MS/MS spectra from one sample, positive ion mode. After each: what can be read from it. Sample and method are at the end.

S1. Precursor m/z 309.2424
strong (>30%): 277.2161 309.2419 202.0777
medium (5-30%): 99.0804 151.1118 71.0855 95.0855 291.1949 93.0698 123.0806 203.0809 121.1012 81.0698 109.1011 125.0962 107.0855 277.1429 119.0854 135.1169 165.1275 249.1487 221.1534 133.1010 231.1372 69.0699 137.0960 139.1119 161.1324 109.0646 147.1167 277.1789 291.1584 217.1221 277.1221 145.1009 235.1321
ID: C19H33O3+; most likely C19H32O3 as [M+H]+. No structure assigned. Retention time: 8.8 min.
Assigned peaks: 69.0699: C5H9+; 71.0855: C5H11+; 81.0698: C6H9+; 93.0698: C7H9+; 95.0855: C7H11+; 99.0804: C6H11O+; 107.0855: C8H11+; 109.0646: C7H9O+; 109.1011: C8H13+; 119.0854: C9H11+; 121.1012: C9H13+; 123.0806: C8H11O+; 125.0962: C8H13O+; 133.1010: C10H13+; 135.1169: C10H15+; 137.0960: C9H13O+; 139.1119: C9H15O+; 145.1009: C11H13+; 147.1167: C11H15+; 151.1118: C10H15O+; 161.1324: C12H17+; 165.1275: C11H17O+; 221.1534: C14H21O2+ loss of C5H12O; 277.2161: C18H29O2+ loss of CH4O; 309.2419: C19H33O3+ precursor

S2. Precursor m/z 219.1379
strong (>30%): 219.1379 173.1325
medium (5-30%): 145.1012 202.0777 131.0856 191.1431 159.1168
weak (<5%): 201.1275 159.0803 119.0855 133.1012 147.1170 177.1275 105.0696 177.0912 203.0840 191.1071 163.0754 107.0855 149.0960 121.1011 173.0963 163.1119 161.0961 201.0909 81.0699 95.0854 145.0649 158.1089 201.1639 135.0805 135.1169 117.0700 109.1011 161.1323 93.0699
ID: The ion is C14H19O2+. Retention time: 8.9 min.
Assigned peaks: 105.0696: C8H9+; 119.0855: C9H11+; 131.0856: C10H11+ loss of C4H8O2; 133.1012: C10H13+ loss of C4H6O2; 145.1012: C11H13+ loss of C3H6O2; 147.1170: C11H15+ loss of C3H4O2; 159.0803: C11H11O+ loss of C3H8O; 159.1168: C12H15+ loss of C2H4O2; 173.1325: C13H17+ loss of CH2O2; 177.0912: C11H13O2+ loss of C3H6; 177.1275: C12H17O+ loss of C2H2O; 191.1431: C13H19O+ loss of CO; 201.1275: C14H17O+ loss of H2O; 219.1379: C14H19O2+ precursor

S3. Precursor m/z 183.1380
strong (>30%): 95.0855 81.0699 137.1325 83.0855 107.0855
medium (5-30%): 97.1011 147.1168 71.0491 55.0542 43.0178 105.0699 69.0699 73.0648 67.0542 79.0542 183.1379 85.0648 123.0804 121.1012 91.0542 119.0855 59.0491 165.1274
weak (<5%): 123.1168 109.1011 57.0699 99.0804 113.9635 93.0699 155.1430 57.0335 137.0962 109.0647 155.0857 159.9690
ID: The ion is C11H19O2+. Retention time: 8.7 min.
Assigned peaks: 43.0178: C2H3O+; 55.0542: C4H7+; 59.0491: C3H7O+; 67.0542: C5H7+; 69.0699: C5H9+; 71.0491: C4H7O+; 73.0648: C4H9O+; 79.0542: C6H7+; 81.0699: C6H9+; 83.0855: C6H11+; 85.0648: C5H9O+ loss of C6H10O; 91.0542: C7H7+ loss of C4H12O2; 95.0855: C7H11+ loss of C4H8O2; 97.1011: C7H13+ loss of C4H6O2; 105.0699: C8H9+ loss of C3H10O2; 107.0855: C8H11+ loss of C3H8O2; 119.0855: C9H11+ loss of C2H8O2; 121.1012: C9H13+ loss of C2H6O2; 123.0804: C8H11O+ loss of C3H8O; 137.1325: C10H17+ loss of CH2O2; 147.1168: C11H15+ loss of 2 H2O; 165.1274: C11H17O+ loss of H2O; 183.1379: C11H19O2+ precursor

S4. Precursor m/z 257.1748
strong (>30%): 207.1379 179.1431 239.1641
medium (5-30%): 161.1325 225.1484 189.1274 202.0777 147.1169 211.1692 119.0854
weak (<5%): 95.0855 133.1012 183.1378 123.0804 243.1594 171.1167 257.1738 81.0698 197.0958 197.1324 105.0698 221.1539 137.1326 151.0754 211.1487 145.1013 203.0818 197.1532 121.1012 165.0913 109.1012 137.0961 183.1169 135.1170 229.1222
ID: C14H25O4+; most likely C14H24O4 as [M+H]+. No structure assigned. Retention time: 8.7 min.
Assigned peaks: 95.0855: C7H11+; 119.0854: C9H11+; 133.1012: C10H13+; 147.1169: C11H15+; 161.1325: C12H17+ loss of C2H8O4; 179.1431: C12H19O+ loss of C2H6O3; 189.1274: C13H17O+ loss of CH8O3; 207.1379: C13H19O2+ loss of CH6O2; 211.1692: C13H23O2+ loss of CH2O2; 225.1484: C13H21O3+ loss of CH4O; 239.1641: C14H23O3+ loss of H2O; 257.1738: C14H25O4+ precursor

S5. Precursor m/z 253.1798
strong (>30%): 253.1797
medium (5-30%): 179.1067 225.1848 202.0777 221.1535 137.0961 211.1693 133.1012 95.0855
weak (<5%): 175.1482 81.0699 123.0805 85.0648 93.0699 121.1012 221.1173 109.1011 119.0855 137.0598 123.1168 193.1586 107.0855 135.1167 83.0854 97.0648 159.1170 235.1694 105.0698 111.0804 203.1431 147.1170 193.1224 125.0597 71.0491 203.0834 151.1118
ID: The ion is C15H25O3+. Retention time: 8.8 min.
Assigned peaks: 71.0491: C4H7O+; 81.0699: C6H9+; 83.0854: C6H11+; 85.0648: C5H9O+; 93.0699: C7H9+; 95.0855: C7H11+; 97.0648: C6H9O+; 105.0698: C8H9+; 107.0855: C8H11+; 109.1011: C8H13+; 111.0804: C7H11O+; 119.0855: C9H11+; 121.1012: C9H13+; 123.0805: C8H11O+; 123.1168: C9H15+; 125.0597: C7H9O2+; 133.1012: C10H13+; 135.1167: C10H15+; 137.0598: C8H9O2+; 137.0961: C9H13O+; 147.1170: C11H15+; 151.1118: C10H15O+; 159.1170: C12H15+ loss of C3H10O3; 175.1482: C13H19+ loss of C2H6O3; 179.1067: C11H15O2+ loss of C4H10O; 193.1224: C12H17O2+ loss of C3H8O; 193.1586: C13H21O+ loss of C2H4O2; 203.1431: C14H19O+ loss of CH6O2; 211.1693: C13H23O2+ loss of C2H2O; 221.1535: C14H21O2+ loss of CH4O; 225.1848: C14H25O2+ loss of CO; 235.1694: C15H23O2+ loss of H2O; 253.1797: C15H25O3+ precursor

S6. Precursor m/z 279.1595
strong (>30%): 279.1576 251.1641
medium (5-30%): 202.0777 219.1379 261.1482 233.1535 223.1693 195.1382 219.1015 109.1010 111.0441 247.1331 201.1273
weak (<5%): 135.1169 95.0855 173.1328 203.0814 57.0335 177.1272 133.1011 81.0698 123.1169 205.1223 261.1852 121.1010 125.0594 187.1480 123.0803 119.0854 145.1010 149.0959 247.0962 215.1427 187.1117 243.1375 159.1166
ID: The ion is C16H23O4+. Retention time: 8.8 min.
Assigned peaks: 57.0335: C3H5O+; 81.0698: C6H9+; 95.0855: C7H11+; 109.1010: C8H13+; 111.0441: C6H7O2+; 119.0854: C9H11+; 121.1010: C9H13+; 123.0803: C8H11O+; 123.1169: C9H15+; 125.0594: C7H9O2+; 133.1011: C10H13+; 135.1169: C10H15+; 145.1010: C11H13+; 149.0959: C10H13O+; 159.1166: C12H15+; 173.1328: C13H17+; 177.1272: C12H17O+; 187.1117: C13H15O+ loss of C3H8O3; 187.1480: C14H19+ loss of C2H4O4; 195.1382: C12H19O2+ loss of C4H4O2; 201.1273: C14H17O+ loss of C2H6O3; 205.1223: C13H17O2+ loss of C3H6O2; 215.1427: C15H19O+ loss of CH2O2 + H2O; 219.1015: C13H15O3+ loss of C3H8O; 219.1379: C14H19O2+ loss of C2H4O2; 223.1693: C14H23O2+ loss of C2O2; 233.1535: C15H21O2+ loss of CH2O2; 243.1375: C16H19O2+ loss of 2 H2O; 247.1331: C15H19O3+ loss of CH4O; 251.1641: C15H23O3+ loss of CO; 261.1482: C16H21O3+ loss of H2O; 279.1576: C16H23O4+ precursor

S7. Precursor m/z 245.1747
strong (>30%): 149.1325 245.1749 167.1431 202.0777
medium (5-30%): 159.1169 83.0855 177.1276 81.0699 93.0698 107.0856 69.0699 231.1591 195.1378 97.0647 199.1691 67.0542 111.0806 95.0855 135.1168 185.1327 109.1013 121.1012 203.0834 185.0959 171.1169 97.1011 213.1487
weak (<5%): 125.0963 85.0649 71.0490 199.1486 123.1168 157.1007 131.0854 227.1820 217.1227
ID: C13H25O4+; most likely C13H24O4 as [M+H]+. No structure assigned. Retention time: 8.9 min.
Ranked candidates for C13H24O4 [M+H]+: 12-methoxy-12-oxododecanoic acid, COC(=O)CCCCCCCCCCC(=O)O: 8%; Brassylic acid, O=C(O)CCCCCCCCCCCC(=O)O: 3%; not listed: 89%
Assigned peaks: 67.0542: C5H7+; 69.0699: C5H9+; 71.0490: C4H7O+; 81.0699: C6H9+; 83.0855: C6H11+; 85.0649: C5H9O+; 93.0698: C7H9+; 95.0855: C7H11+; 97.0647: C6H9O+; 97.1011: C7H13+; 107.0856: C8H11+; 109.1013: C8H13+; 111.0806: C7H11O+; 121.1012: C9H13+; 123.1168: C9H15+; 125.0963: C8H13O+; 135.1168: C10H15+; 149.1325: C11H17+ loss of C2H8O4; 159.1169: C12H15+ loss of CH10O4; 167.1431: C11H19O+ loss of C2H6O3; 177.1276: C12H17O+ loss of CH8O3; 195.1378: C12H19O2+ loss of CH6O2; 199.1691: C12H23O2+ loss of CH2O2; 213.1487: C12H21O3+ loss of CH4O; 231.1591: C12H23O4+ loss of CH2; 245.1749: C13H25O4+ precursor

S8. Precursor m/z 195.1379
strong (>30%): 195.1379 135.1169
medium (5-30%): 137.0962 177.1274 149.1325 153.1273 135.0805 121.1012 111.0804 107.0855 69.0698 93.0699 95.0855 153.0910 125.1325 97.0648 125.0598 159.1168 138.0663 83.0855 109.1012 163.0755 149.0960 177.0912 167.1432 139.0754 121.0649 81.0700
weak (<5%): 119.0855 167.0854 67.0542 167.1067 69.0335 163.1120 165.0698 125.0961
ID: The ion is C12H19O2+. Retention time: 8.7 min.
Assigned peaks: 67.0542: C5H7+; 69.0335: C4H5O+; 69.0698: C5H9+; 81.0700: C6H9+; 83.0855: C6H11+; 93.0699: C7H9+; 95.0855: C7H11+; 97.0648: C6H9O+ loss of C6H10O; 107.0855: C8H11+ loss of C4H8O2; 109.1012: C8H13+ loss of C4H6O2; 111.0804: C7H11O+ loss of C5H8O; 119.0855: C9H11+ loss of C3H8O2; 121.0649: C8H9O+ loss of C4H10O; 121.1012: C9H13+ loss of C3H6O2; 125.0598: C7H9O2+ loss of C5H10; 125.0961: C8H13O+ loss of C4H6O; 125.1325: C9H17+ loss of C3H2O2; 135.0805: C9H11O+ loss of C3H8O; 135.1169: C10H15+ loss of C2H4O2; 137.0962: C9H13O+ loss of C3H6O; 139.0754: C8H11O2+ loss of C4H8; 149.0960: C10H13O+ loss of C2H6O; 149.1325: C11H17+ loss of CH2O2; 153.0910: C9H13O2+ loss of C3H6; 153.1273: C10H17O+ loss of C2H2O; 159.1168: C12H15+ loss of 2 H2O; 163.1120: C11H15O+ loss of CH4O; 167.1067: C10H15O2+ loss of C2H4; 167.1432: C11H19O+ loss of CO; 177.1274: C12H17O+ loss of H2O; 195.1379: C12H19O2+ precursor

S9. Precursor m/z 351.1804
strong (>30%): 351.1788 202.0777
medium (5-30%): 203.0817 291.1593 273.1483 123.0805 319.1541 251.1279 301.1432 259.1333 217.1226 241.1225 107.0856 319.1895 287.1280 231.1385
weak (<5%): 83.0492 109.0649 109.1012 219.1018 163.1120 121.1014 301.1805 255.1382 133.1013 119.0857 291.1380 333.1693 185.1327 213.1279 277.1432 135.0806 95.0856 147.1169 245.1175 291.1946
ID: Ion formula probably C19H27O6+. Another ion of the same compound would help confirm this. Retention time: 8.8 min.
Assigned peaks: 83.0492: C5H7O+; 95.0856: C7H11+; 107.0856: C8H11+; 109.0649: C7H9O+; 109.1012: C8H13+; 119.0857: C9H11+; 121.1014: C9H13+; 123.0805: C8H11O+; 133.1013: C10H13+; 135.0806: C9H11O+; 147.1169: C11H15+; 163.1120: C11H15O+; 185.1327: C14H17+; 213.1279: C15H17O+; 217.1226: C14H17O2+; 219.1018: C13H15O3+; 231.1385: C15H19O2+; 241.1225: C16H17O2+; 245.1175: C15H17O3+; 251.1279: C14H19O4+; 255.1382: C17H19O2+ loss of C2H8O4; 259.1333: C16H19O3+ loss of C3H8O3; 273.1483: C17H21O3+ loss of C2H6O3; 277.1432: C16H21O4+ loss of C3H6O2; 287.1280: C17H19O4+ loss of C2H8O2; 291.1593: C17H23O4+ loss of C2H4O2; 301.1432: C18H21O4+ loss of CH6O2; 319.1541: C18H23O5+ loss of CH4O; 333.1693: C19H25O5+ loss of H2O; 351.1788: C19H27O6+ precursor

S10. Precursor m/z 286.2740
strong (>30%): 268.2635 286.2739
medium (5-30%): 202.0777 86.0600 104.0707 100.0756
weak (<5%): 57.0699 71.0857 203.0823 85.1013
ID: C17H36NO2+; most likely C17H35NO2 as [M+H]+. No structure assigned. Retention time: 8.7 min.
Assigned peaks: 57.0699: C4H9+; 86.0600: C4H8NO+; 100.0756: C5H10NO+; 104.0707: C4H10NO2+; 268.2635: C17H34NO+ loss of H2O; 286.2739: C17H36NO2+ precursor

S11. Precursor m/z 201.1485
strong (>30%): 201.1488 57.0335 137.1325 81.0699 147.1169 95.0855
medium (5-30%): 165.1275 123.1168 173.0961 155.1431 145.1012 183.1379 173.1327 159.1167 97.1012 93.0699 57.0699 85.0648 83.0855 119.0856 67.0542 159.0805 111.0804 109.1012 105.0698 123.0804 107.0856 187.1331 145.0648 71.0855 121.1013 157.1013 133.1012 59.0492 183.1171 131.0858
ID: The ion is C11H21O3+. May be an in-source fragment. Retention time: 8.8 min.
Assigned peaks: 57.0335: C3H5O+; 57.0699: C4H9+; 59.0492: C3H7O+; 67.0542: C5H7+; 71.0855: C5H11+; 81.0699: C6H9+; 83.0855: C6H11+; 85.0648: C5H9O+; 93.0699: C7H9+; 95.0855: C7H11+; 97.1012: C7H13+; 105.0698: C8H9+ loss of C3H12O3; 107.0856: C8H11+ loss of C3H10O3; 109.1012: C8H13+ loss of C3H8O3; 111.0804: C7H11O+ loss of C4H10O2; 119.0856: C9H11+ loss of C2H10O3; 121.1013: C9H13+ loss of C2H8O3; 123.0804: C8H11O+ loss of C3H10O2; 123.1168: C9H15+ loss of C2H6O3; 131.0858: C10H11+ loss of CH10O3; 133.1012: C10H13+ loss of CH8O3; 137.1325: C10H17+ loss of CH2O2 + H2O; 147.1169: C11H15+ loss of 3 H2O; 155.1431: C10H19O+ loss of CH2O2; 165.1275: C11H17O+ loss of 2 H2O; 183.1379: C11H19O2+ loss of H2O; 187.1331: C10H19O3+ loss of CH2; 201.1488: C11H21O3+ precursor

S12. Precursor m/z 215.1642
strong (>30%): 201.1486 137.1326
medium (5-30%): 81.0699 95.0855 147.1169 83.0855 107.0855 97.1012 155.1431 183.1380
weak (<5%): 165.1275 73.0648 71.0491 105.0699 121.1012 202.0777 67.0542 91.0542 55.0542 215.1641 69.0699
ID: C12H23O3+; most likely C12H22O3 as [M+H]+. No structure assigned. Retention time: 8.7 min.
Assigned peaks: 71.0491: C4H7O+; 73.0648: C4H9O+; 81.0699: C6H9+; 83.0855: C6H11+; 95.0855: C7H11+; 97.1012: C7H13+; 105.0699: C8H9+; 107.0855: C8H11+; 137.1326: C10H17+ loss of C2H6O3; 147.1169: C11H15+ loss of CH8O3; 155.1431: C10H19O+ loss of C2H4O2; 165.1275: C11H17O+ loss of CH6O2; 183.1380: C11H19O2+ loss of CH4O; 201.1486: C11H21O3+ loss of CH2; 215.1641: C12H23O3+ precursor

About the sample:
Listed for the study as a whole: Synechococcus, environmental samples
Mass spectrometer: Orbitrap Exploris 480
Material: DOM extract with medium algal extract (15 ug)
Method: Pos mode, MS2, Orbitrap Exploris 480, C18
Data set: DOM Interlab Ring Trial LCMS - Lab 26
Accession: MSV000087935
